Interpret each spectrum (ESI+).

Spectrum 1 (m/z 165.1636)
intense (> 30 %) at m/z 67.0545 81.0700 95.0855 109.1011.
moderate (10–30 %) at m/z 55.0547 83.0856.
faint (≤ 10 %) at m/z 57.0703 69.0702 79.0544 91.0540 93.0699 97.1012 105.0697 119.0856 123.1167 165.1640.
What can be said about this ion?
The ion is C12H21+. (p = 1.00). tR 370 s.
Assigned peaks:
- 165.1640 = C12H21+ (precursor)
- 123.1167 = C9H15+ loss of C3H6
- 109.1011 = C8H13+ loss of C4H8
- 95.0855 = C7H11+ loss of C5H10
- 83.0856 = C6H11+ loss of C6H10
- 81.0700 = C6H9+ loss of C6H12
- 69.0702 = C5H9+ loss of C7H12
- 67.0545 = C5H7+ loss of C7H14
- 55.0547 = C4H7+

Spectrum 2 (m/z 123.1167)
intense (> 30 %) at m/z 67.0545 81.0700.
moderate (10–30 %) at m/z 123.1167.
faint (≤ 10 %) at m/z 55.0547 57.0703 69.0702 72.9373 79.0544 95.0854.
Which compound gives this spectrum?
The ion is C9H15+. (p = 1.00). tR 369 s.
Assigned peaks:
- 123.1167 = C9H15+ (precursor)
- 95.0854 = C7H11+ loss of C2H4
- 81.0700 = C6H9+ loss of C3H6
- 79.0544 = C6H7+ loss of C3H8
- 67.0545 = C5H7+ loss of C4H8

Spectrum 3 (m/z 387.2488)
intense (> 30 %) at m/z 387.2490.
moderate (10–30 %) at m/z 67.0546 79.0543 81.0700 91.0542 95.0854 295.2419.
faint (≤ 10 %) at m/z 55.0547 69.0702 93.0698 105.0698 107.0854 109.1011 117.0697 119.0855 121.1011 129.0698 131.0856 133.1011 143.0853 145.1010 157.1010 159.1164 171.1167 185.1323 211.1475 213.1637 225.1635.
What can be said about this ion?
Ion C22H36NaO4+, likely [M+Na]+ of C22H36O4; structure open. (p = 0.91). tR 378 s.
Assigned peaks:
- 387.2490 = C22H36NaO4+ (precursor)
- 295.2419 = C22H31+ loss of H5NaO4
- 213.1637 = C16H21+
- 211.1475 = C16H19+
- 185.1323 = C14H17+
- 171.1167 = C13H15+
- 159.1164 = C12H15+
- 157.1010 = C12H13+
- 145.1010 = C11H13+
- 143.0853 = C11H11+
- 133.1011 = C10H13+
- 131.0856 = C10H11+
- 129.0698 = C10H9+
- 121.1011 = C9H13+
- 119.0855 = C9H11+
- 117.0697 = C9H9+
- 109.1011 = C8H13+
- 107.0854 = C8H11+
- 105.0698 = C8H9+
- 95.0854 = C7H11+
- 93.0698 = C7H9+
- 91.0542 = C7H7+
- 81.0700 = C6H9+
- 79.0543 = C6H7+
- 69.0702 = C5H9+
- 67.0546 = C5H7+
- 55.0547 = C4H7+

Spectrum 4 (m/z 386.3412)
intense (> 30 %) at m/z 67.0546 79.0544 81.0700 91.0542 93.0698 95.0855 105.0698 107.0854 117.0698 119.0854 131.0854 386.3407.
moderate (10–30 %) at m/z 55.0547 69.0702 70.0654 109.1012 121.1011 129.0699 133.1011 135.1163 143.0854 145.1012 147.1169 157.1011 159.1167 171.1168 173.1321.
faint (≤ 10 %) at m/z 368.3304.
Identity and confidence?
The ion is C26H44NO+. (p = 0.99). tR 364 s.
Assigned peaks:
- 386.3407 = C26H44NO+ (precursor)
- 368.3304 = C26H42N+ loss of H2O
- 173.1321 = C13H17+
- 171.1168 = C13H15+
- 159.1167 = C12H15+
- 157.1011 = C12H13+
- 147.1169 = C11H15+
- 145.1012 = C11H13+
- 143.0854 = C11H11+
- 135.1163 = C10H15+
- 133.1011 = C10H13+
- 131.0854 = C10H11+
- 129.0699 = C10H9+
- 121.1011 = C9H13+
- 119.0854 = C9H11+
- 117.0698 = C9H9+
- 109.1012 = C8H13+
- 107.0854 = C8H11+
- 105.0698 = C8H9+
- 95.0855 = C7H11+
- 93.0698 = C7H9+
- 91.0542 = C7H7+
- 81.0700 = C6H9+
- 79.0544 = C6H7+
- 70.0654 = C4H8N+
- 69.0702 = C5H9+
- 67.0546 = C5H7+
- 55.0547 = C4H7+

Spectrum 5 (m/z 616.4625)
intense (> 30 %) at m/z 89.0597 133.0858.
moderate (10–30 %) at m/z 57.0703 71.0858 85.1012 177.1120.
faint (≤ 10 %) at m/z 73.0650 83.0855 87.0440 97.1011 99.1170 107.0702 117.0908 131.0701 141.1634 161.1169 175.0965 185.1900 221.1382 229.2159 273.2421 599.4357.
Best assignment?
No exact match. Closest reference: Polidocanol, CCCCCCCCCCCCOCCOCCOCCOCCOCCOCCOCCOCCOCCO ([M+NH4]+ 600.4681), shifted by +15.9949 (+O). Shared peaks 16, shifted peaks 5. Ion C30H66NO11+, neutral C30H62O11. Most simply an extra oxygen (hydroxylated or oxidized form), position undetermined. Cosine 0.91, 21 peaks. tR 379 s.
Assigned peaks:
- 599.4357 = C30H63O11+ loss of NH3
- 273.2421 = C16H33O3+
- 229.2159 = C14H29O2+
- 221.1382 = C10H21O5+
- 185.1900 = C12H25O+
- 177.1120 = C8H17O4+
- 175.0965 = C8H15O4+
- 161.1169 = C8H17O3+
- 133.0858 = C6H13O3+
- 131.0701 = C6H11O3+
- 117.0908 = C6H13O2+
- 107.0702 = C4H11O3+
- 99.1170 = C7H15+
- 97.1011 = C7H13+
- 89.0597 = C4H9O2+
- 87.0440 = C4H7O2+
- 85.1012 = C6H13+
- 83.0855 = C6H11+
- 73.0650 = C4H9O+
- 71.0858 = C5H11+
- 57.0703 = C4H9+

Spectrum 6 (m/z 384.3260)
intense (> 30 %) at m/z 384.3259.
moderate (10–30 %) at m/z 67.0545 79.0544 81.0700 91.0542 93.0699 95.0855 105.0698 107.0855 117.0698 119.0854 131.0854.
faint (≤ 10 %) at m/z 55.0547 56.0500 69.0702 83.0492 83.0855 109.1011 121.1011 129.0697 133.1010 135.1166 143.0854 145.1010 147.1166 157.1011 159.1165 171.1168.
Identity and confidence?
The ion is C26H42NO+. (p = 0.99). tR 374 s.
Assigned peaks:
- 384.3259 = C26H42NO+ (precursor)
- 171.1168 = C13H15+
- 159.1165 = C12H15+
- 157.1011 = C12H13+
- 147.1166 = C11H15+
- 145.1010 = C11H13+
- 143.0854 = C11H11+
- 135.1166 = C10H15+
- 133.1010 = C10H13+
- 131.0854 = C10H11+
- 129.0697 = C10H9+
- 121.1011 = C9H13+
- 119.0854 = C9H11+
- 117.0698 = C9H9+
- 109.1011 = C8H13+
- 107.0855 = C8H11+
- 105.0698 = C8H9+
- 95.0855 = C7H11+
- 93.0699 = C7H9+
- 91.0542 = C7H7+
- 83.0855 = C6H11+
- 83.0492 = C5H7O+
- 81.0700 = C6H9+
- 79.0544 = C6H7+
- 69.0702 = C5H9+
- 67.0545 = C5H7+
- 56.0500 = C3H6N+
- 55.0547 = C4H7+

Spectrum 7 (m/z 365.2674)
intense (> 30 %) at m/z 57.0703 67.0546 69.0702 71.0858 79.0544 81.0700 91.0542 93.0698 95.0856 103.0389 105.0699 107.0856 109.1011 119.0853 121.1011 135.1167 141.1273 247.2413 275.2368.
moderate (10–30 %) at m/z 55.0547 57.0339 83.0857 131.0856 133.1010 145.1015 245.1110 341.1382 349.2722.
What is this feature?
The ion is C22H37O4+. (p = 1.00). tR 374 s.
Assigned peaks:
- 275.2368 = C19H31O+ loss of C3H6O3
- 247.2413 = C18H31+
- 145.1015 = C11H13+
- 141.1273 = C9H17O+
- 135.1167 = C10H15+
- 133.1010 = C10H13+
- 131.0856 = C10H11+
- 121.1011 = C9H13+
- 119.0853 = C9H11+
- 109.1011 = C8H13+
- 107.0856 = C8H11+
- 105.0699 = C8H9+
- 103.0389 = C4H7O3+
- 95.0856 = C7H11+
- 93.0698 = C7H9+
- 91.0542 = C7H7+
- 83.0857 = C6H11+
- 81.0700 = C6H9+
- 79.0544 = C6H7+
- 71.0858 = C5H11+
- 69.0702 = C5H9+
- 67.0546 = C5H7+
- 57.0703 = C4H9+
- 57.0339 = C3H5O+
- 55.0547 = C4H7+

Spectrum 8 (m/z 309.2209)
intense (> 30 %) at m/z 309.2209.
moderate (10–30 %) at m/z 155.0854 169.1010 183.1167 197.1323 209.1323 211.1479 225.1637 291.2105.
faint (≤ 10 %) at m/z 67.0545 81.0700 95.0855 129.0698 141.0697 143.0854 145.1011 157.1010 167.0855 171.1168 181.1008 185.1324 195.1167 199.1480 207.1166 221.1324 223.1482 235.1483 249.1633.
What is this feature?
The ion is C22H29O+. (p = 0.92). tR 371 s.
Assigned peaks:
- 309.2209 = C22H29O+ (precursor)
- 291.2105 = C22H27+ loss of H2O
- 249.1633 = C19H21+ loss of C3H8O
- 235.1483 = C18H19+ loss of C4H10O
- 225.1637 = C17H21+ loss of C5H8O
- 223.1482 = C17H19+ loss of C5H10O
- 221.1324 = C17H17+ loss of C5H12O
- 211.1479 = C16H19+ loss of C6H10O
- 209.1323 = C16H17+
- 207.1166 = C16H15+
- 199.1480 = C15H19+
- 197.1323 = C15H17+
- 195.1167 = C15H15+
- 185.1324 = C14H17+
- 183.1167 = C14H15+
- 181.1008 = C14H13+
- 171.1168 = C13H15+
- 169.1010 = C13H13+
- 167.0855 = C13H11+
- 157.1010 = C12H13+
- 155.0854 = C12H11+
- 145.1011 = C11H13+
- 143.0854 = C11H11+
- 141.0697 = C11H9+
- 129.0698 = C10H9+
- 95.0855 = C7H11+
- 81.0700 = C6H9+
- 67.0545 = C5H7+

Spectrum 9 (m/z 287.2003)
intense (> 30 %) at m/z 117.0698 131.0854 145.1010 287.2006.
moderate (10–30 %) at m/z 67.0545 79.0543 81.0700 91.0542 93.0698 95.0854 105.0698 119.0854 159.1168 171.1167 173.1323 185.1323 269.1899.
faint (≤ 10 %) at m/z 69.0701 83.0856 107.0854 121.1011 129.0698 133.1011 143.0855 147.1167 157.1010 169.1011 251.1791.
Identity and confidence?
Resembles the [M+H-H2O]+ spectrum of FA 20:5;O (m/z 301.2162); the precursor differs by -CH2. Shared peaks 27, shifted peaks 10. That gives C19H27O2+. The formula is firmer than the structure. tR 365 s.
Assigned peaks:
- 287.2006 = C19H27O2+ (precursor)
- 269.1899 = C19H25O+ loss of H2O
- 251.1791 = C19H23+ loss of 2 H2O
- 185.1323 = C14H17+
- 173.1323 = C13H17+
- 171.1167 = C13H15+
- 169.1011 = C13H13+
- 159.1168 = C12H15+
- 157.1010 = C12H13+
- 147.1167 = C11H15+
- 145.1010 = C11H13+
- 143.0855 = C11H11+
- 133.1011 = C10H13+
- 131.0854 = C10H11+
- 129.0698 = C10H9+
- 121.1011 = C9H13+
- 119.0854 = C9H11+
- 117.0698 = C9H9+
- 107.0854 = C8H11+
- 105.0698 = C8H9+
- 95.0854 = C7H11+
- 93.0698 = C7H9+
- 91.0542 = C7H7+
- 83.0856 = C6H11+
- 81.0700 = C6H9+
- 79.0543 = C6H7+
- 69.0701 = C5H9+
- 67.0545 = C5H7+

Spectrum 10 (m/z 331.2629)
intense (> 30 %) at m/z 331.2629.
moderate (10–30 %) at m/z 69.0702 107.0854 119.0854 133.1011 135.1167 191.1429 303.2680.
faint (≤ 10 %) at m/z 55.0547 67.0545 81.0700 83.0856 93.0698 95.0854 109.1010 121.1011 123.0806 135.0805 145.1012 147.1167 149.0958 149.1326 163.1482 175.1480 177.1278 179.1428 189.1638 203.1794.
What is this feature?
The ion is C22H35O2+. (p = 1.00). tR 368 s.
Assigned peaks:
- 331.2629 = C22H35O2+ (precursor)
- 303.2680 = C21H35O+ loss of CO
- 203.1794 = C15H23+
- 191.1429 = C13H19O+
- 189.1638 = C14H21+
- 179.1428 = C12H19O+
- 177.1278 = C12H17O+
- 175.1480 = C13H19+
- 163.1482 = C12H19+
- 149.1326 = C11H17+
- 149.0958 = C10H13O+
- 147.1167 = C11H15+
- 145.1012 = C11H13+
- 135.1167 = C10H15+
- 135.0805 = C9H11O+
- 133.1011 = C10H13+
- 123.0806 = C8H11O+
- 121.1011 = C9H13+
- 119.0854 = C9H11+
- 109.1010 = C8H13+
- 107.0854 = C8H11+
- 95.0854 = C7H11+
- 93.0698 = C7H9+
- 83.0856 = C6H11+
- 81.0700 = C6H9+
- 69.0702 = C5H9+
- 67.0545 = C5H7+
- 55.0547 = C4H7+

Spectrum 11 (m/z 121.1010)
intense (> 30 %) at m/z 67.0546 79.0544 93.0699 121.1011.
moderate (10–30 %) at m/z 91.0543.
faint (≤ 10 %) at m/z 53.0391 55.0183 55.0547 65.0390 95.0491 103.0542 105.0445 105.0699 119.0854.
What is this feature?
The ion is C9H13+. (p = 1.00). tR 370 s.
Assigned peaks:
- 121.1011 = C9H13+ (precursor)
- 105.0699 = C8H9+ loss of CH4
- 93.0699 = C7H9+ loss of C2H4
- 91.0543 = C7H7+ loss of C2H6
- 79.0544 = C6H7+ loss of C3H6
- 67.0546 = C5H7+ loss of C4H6
- 55.0547 = C4H7+ loss of C5H6

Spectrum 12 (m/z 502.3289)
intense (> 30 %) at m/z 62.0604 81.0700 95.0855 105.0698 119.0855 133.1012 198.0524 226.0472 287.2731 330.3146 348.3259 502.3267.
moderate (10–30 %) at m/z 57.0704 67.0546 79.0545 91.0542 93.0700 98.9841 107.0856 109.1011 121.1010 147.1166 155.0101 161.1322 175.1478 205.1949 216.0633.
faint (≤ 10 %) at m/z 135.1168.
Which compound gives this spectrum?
Best ion formula, uncertain: C26H49NO6P+. This ion alone may not settle the call. (p = 0.88). tR 364 s.
Assigned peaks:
- 502.3267 = C26H49NO6P+ (precursor)
- 348.3259 = C23H42NO+
- 330.3146 = C23H40N+
- 287.2731 = C21H35+
- 226.0472 = C6H13NO6P+
- 216.0633 = C5H15NO6P+
- 205.1949 = C15H25+
- 198.0524 = C5H13NO5P+
- 175.1478 = C13H19+
- 161.1322 = C12H17+
- 155.0101 = C3H8O5P+
- 147.1166 = C11H15+
- 135.1168 = C10H15+
- 133.1012 = C10H13+
- 121.1010 = C9H13+
- 119.0855 = C9H11+
- 109.1011 = C8H13+
- 107.0856 = C8H11+
- 105.0698 = C8H9+
- 98.9841 = H4O4P+
- 95.0855 = C7H11+
- 93.0700 = C7H9+
- 91.0542 = C7H7+
- 81.0700 = C6H9+
- 79.0545 = C6H7+
- 67.0546 = C5H7+
- 62.0604 = C2H8NO+
- 57.0704 = C4H9+

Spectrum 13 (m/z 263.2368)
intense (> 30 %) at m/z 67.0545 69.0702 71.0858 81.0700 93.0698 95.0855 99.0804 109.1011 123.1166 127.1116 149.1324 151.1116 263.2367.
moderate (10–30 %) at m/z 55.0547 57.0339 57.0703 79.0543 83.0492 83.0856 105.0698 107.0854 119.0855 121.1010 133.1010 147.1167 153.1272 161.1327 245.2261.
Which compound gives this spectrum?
The ion is C18H31O+. (p = 1.00). tR 379 s.
Assigned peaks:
- 263.2367 = C18H31O+ (precursor)
- 245.2261 = C18H29+ loss of H2O
- 161.1327 = C12H17+
- 153.1272 = C10H17O+
- 151.1116 = C10H15O+
- 149.1324 = C11H17+
- 147.1167 = C11H15+
- 133.1010 = C10H13+
- 127.1116 = C8H15O+
- 123.1166 = C9H15+
- 121.1010 = C9H13+
- 119.0855 = C9H11+
- 109.1011 = C8H13+
- 107.0854 = C8H11+
- 105.0698 = C8H9+
- 99.0804 = C6H11O+
- 95.0855 = C7H11+
- 93.0698 = C7H9+
- 83.0856 = C6H11+
- 83.0492 = C5H7O+
- 81.0700 = C6H9+
- 79.0543 = C6H7+
- 71.0858 = C5H11+
- 69.0702 = C5H9+
- 67.0545 = C5H7+
- 57.0703 = C4H9+
- 57.0339 = C3H5O+
- 55.0547 = C4H7+

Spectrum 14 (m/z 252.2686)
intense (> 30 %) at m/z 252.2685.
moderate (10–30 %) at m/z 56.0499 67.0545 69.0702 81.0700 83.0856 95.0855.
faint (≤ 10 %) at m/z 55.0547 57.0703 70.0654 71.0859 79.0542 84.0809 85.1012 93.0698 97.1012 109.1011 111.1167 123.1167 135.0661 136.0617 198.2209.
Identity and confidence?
The ion is C17H34N+. (p = 0.99). tR 377 s.
Assigned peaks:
- 252.2685 = C17H34N+ (precursor)
- 198.2209 = C13H28N+ loss of C4H6
- 123.1167 = C9H15+
- 111.1167 = C8H15+
- 109.1011 = C8H13+
- 97.1012 = C7H13+
- 95.0855 = C7H11+
- 93.0698 = C7H9+
- 85.1012 = C6H13+
- 84.0809 = C5H10N+
- 83.0856 = C6H11+
- 81.0700 = C6H9+
- 79.0542 = C6H7+
- 71.0859 = C5H11+
- 70.0654 = C4H8N+
- 69.0702 = C5H9+
- 67.0545 = C5H7+
- 57.0703 = C4H9+
- 56.0499 = C3H6N+
- 55.0547 = C4H7+

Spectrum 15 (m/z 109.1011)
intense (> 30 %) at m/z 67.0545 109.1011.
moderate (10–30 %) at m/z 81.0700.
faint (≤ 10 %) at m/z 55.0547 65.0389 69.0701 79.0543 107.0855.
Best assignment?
The ion is C8H13+. (p = 1.00). tR 369 s.
Assigned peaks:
- 109.1011 = C8H13+ (precursor)
- 81.0700 = C6H9+ loss of C2H4
- 67.0545 = C5H7+ loss of C3H6
- 55.0547 = C4H7+ loss of C4H6

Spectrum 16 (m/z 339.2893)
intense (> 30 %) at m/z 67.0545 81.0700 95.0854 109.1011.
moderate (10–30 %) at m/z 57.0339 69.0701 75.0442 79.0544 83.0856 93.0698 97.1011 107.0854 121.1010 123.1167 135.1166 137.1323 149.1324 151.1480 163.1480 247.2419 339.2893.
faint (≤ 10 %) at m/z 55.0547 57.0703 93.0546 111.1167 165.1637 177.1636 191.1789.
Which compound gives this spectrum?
Ion C21H39O3+, likely [M+H-H2O]+ of C21H40O4; structure open. Class: Glycerolipids. (p = 0.95). tR 367 s.
Assigned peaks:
- 339.2893 = C21H39O3+ (precursor)
- 247.2419 = C18H31+ loss of C3H8O3
- 177.1636 = C13H21+
- 165.1637 = C12H21+
- 163.1480 = C12H19+
- 151.1480 = C11H19+
- 149.1324 = C11H17+
- 137.1323 = C10H17+
- 135.1166 = C10H15+
- 123.1167 = C9H15+
- 121.1010 = C9H13+
- 111.1167 = C8H15+
- 109.1011 = C8H13+
- 107.0854 = C8H11+
- 97.1011 = C7H13+
- 95.0854 = C7H11+
- 93.0698 = C7H9+
- 93.0546 = C3H9O3+
- 83.0856 = C6H11+
- 81.0700 = C6H9+
- 79.0544 = C6H7+
- 75.0442 = C3H7O2+
- 69.0701 = C5H9+
- 67.0545 = C5H7+
- 57.0703 = C4H9+
- 57.0339 = C3H5O+
- 55.0547 = C4H7+

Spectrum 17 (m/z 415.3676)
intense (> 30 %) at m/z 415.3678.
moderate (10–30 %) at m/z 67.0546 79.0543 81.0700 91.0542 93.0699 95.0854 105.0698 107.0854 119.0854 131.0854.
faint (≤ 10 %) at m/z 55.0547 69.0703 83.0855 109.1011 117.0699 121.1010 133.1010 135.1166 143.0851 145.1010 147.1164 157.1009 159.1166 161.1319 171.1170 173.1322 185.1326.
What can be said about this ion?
Precursor ion composition C27H47N2O+; no structure assigned. tR 368 s.
Assigned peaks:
- 415.3678 = C27H47N2O+ (precursor)
- 185.1326 = C14H17+
- 173.1322 = C13H17+
- 171.1170 = C13H15+
- 161.1319 = C12H17+
- 159.1166 = C12H15+
- 157.1009 = C12H13+
- 147.1164 = C11H15+
- 145.1010 = C11H13+
- 143.0851 = C11H11+
- 135.1166 = C10H15+
- 133.1010 = C10H13+
- 131.0854 = C10H11+
- 121.1010 = C9H13+
- 119.0854 = C9H11+
- 117.0699 = C9H9+
- 109.1011 = C8H13+
- 107.0854 = C8H11+
- 105.0698 = C8H9+
- 95.0854 = C7H11+
- 93.0699 = C7H9+
- 91.0542 = C7H7+
- 83.0855 = C6H11+
- 81.0700 = C6H9+
- 79.0543 = C6H7+
- 69.0703 = C5H9+
- 67.0546 = C5H7+
- 55.0547 = C4H7+

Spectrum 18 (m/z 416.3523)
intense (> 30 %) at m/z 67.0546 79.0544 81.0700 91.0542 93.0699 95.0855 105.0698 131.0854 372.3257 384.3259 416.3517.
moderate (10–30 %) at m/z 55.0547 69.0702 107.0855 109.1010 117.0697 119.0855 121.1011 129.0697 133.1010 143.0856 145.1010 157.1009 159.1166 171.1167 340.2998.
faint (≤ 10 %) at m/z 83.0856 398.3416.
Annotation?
Ion C27H46NO2+, likely [M]+ of C27H46NO2; structure open. (p = 0.82). tR 366 s.
Assigned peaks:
- 416.3517 = C27H46NO2+ (precursor)
- 398.3416 = C27H44NO+ loss of H2O
- 384.3259 = C26H42NO+ loss of CH4O
- 372.3257 = C25H42NO+ loss of C2H4O
- 340.2998 = C24H38N+ loss of C3H8O2
- 171.1167 = C13H15+
- 159.1166 = C12H15+
- 157.1009 = C12H13+
- 145.1010 = C11H13+
- 143.0856 = C11H11+
- 133.1010 = C10H13+
- 131.0854 = C10H11+
- 129.0697 = C10H9+
- 121.1011 = C9H13+
- 119.0855 = C9H11+
- 117.0697 = C9H9+
- 109.1010 = C8H13+
- 107.0855 = C8H11+
- 105.0698 = C8H9+
- 95.0855 = C7H11+
- 93.0699 = C7H9+
- 91.0542 = C7H7+
- 83.0856 = C6H11+
- 81.0700 = C6H9+
- 79.0544 = C6H7+
- 69.0702 = C5H9+
- 67.0546 = C5H7+
- 55.0547 = C4H7+

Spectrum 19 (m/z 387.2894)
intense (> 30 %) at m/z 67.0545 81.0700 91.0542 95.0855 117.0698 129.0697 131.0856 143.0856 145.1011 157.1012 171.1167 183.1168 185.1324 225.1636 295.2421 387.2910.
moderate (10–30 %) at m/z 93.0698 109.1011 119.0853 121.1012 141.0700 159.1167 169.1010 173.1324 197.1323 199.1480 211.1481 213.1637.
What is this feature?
The ion is C25H39O3+. Class: Glycerolipids. (p = 1.00). tR 376 s.
Assigned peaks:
- 387.2910 = C25H39O3+ (precursor)
- 295.2421 = C22H31+ loss of C3H8O3
- 225.1636 = C17H21+
- 213.1637 = C16H21+
- 211.1481 = C16H19+
- 199.1480 = C15H19+
- 197.1323 = C15H17+
- 185.1324 = C14H17+
- 183.1168 = C14H15+
- 173.1324 = C13H17+
- 171.1167 = C13H15+
- 169.1010 = C13H13+
- 159.1167 = C12H15+
- 157.1012 = C12H13+
- 145.1011 = C11H13+
- 143.0856 = C11H11+
- 141.0700 = C11H9+
- 131.0856 = C10H11+
- 129.0697 = C10H9+
- 121.1012 = C9H13+
- 119.0853 = C9H11+
- 117.0698 = C9H9+
- 109.1011 = C8H13+
- 95.0855 = C7H11+
- 93.0698 = C7H9+
- 91.0542 = C7H7+
- 81.0700 = C6H9+
- 67.0545 = C5H7+

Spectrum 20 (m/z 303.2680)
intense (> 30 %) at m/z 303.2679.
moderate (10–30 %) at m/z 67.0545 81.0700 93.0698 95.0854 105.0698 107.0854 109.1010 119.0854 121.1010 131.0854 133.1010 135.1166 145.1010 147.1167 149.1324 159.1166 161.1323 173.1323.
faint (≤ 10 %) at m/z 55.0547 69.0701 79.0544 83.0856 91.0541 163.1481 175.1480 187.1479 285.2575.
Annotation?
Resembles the [M+H-H2O]+ spectrum of FA 20:3 (m/z 289.2526); the precursor differs by +CH2. (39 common, 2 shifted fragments) Ion formula C21H35O+. Suggests one more CH2 (methylated form or homolog). tR 369 s.
Assigned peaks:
- 303.2679 = C21H35O+ (precursor)
- 285.2575 = C21H33+ loss of H2O
- 187.1479 = C14H19+
- 175.1480 = C13H19+
- 173.1323 = C13H17+
- 163.1481 = C12H19+
- 161.1323 = C12H17+
- 159.1166 = C12H15+
- 149.1324 = C11H17+
- 147.1167 = C11H15+
- 145.1010 = C11H13+
- 135.1166 = C10H15+
- 133.1010 = C10H13+
- 131.0854 = C10H11+
- 121.1010 = C9H13+
- 119.0854 = C9H11+
- 109.1010 = C8H13+
- 107.0854 = C8H11+
- 105.0698 = C8H9+
- 95.0854 = C7H11+
- 93.0698 = C7H9+
- 91.0541 = C7H7+
- 83.0856 = C6H11+
- 81.0700 = C6H9+
- 79.0544 = C6H7+
- 69.0701 = C5H9+
- 67.0545 = C5H7+
- 55.0547 = C4H7+

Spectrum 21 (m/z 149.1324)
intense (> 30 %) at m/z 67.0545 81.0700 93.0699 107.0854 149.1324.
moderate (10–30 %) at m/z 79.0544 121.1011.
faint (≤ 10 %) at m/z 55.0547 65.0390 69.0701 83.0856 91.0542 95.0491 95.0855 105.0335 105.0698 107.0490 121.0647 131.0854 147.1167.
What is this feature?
The ion is C11H17+. (p = 1.00). tR 370 s.
Assigned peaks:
- 149.1324 = C11H17+ (precursor)
- 121.1011 = C9H13+ loss of C2H4
- 107.0854 = C8H11+ loss of C3H6
- 95.0855 = C7H11+ loss of C4H6
- 93.0699 = C7H9+ loss of C4H8
- 91.0542 = C7H7+ loss of C4H10
- 83.0856 = C6H11+ loss of C5H6
- 81.0700 = C6H9+ loss of C5H8
- 79.0544 = C6H7+ loss of C5H10
- 69.0701 = C5H9+ loss of C6H8
- 67.0545 = C5H7+ loss of C6H10
- 55.0547 = C4H7+ loss of C7H10

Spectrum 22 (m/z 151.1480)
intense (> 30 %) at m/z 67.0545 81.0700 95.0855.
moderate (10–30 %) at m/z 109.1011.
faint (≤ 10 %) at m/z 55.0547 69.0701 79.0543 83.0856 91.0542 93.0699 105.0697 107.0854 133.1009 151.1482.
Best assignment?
The ion is C11H19+. (p = 1.00). tR 369 s.
Assigned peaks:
- 151.1482 = C11H19+ (precursor)
- 109.1011 = C8H13+ loss of C3H6
- 95.0855 = C7H11+ loss of C4H8
- 81.0700 = C6H9+ loss of C5H10
- 79.0543 = C6H7+ loss of C5H12
- 69.0701 = C5H9+ loss of C6H10
- 67.0545 = C5H7+ loss of C6H12

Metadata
Source given for the study: environmental samples
MS platform: Q Exactive
Sample: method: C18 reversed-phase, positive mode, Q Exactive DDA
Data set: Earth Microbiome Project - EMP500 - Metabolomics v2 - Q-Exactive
